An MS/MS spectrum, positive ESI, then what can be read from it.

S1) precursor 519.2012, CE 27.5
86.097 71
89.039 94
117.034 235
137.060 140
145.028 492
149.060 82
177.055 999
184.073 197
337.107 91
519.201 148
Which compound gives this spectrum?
Tentative composition C30H31O8+. (p = 0.89).
Assigned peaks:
- 89.039: C7H5+
- 117.034: C8H5O+
- 137.060: C8H9O2+
- 145.028: C9H5O2+
- 149.060: C9H9O2+
- 177.055: C10H9O3+
- 184.073: C9H12O4+•
- 337.107: C20H17O5+
- 519.201: C30H31O8+ precursor

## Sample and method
Species named by the depositors: Stachyurus yunnanensis
MS platform: Q Exactive
Title: Reference metabolome of Stachyurus yunnanensis, several tissues, redundant spectra removed
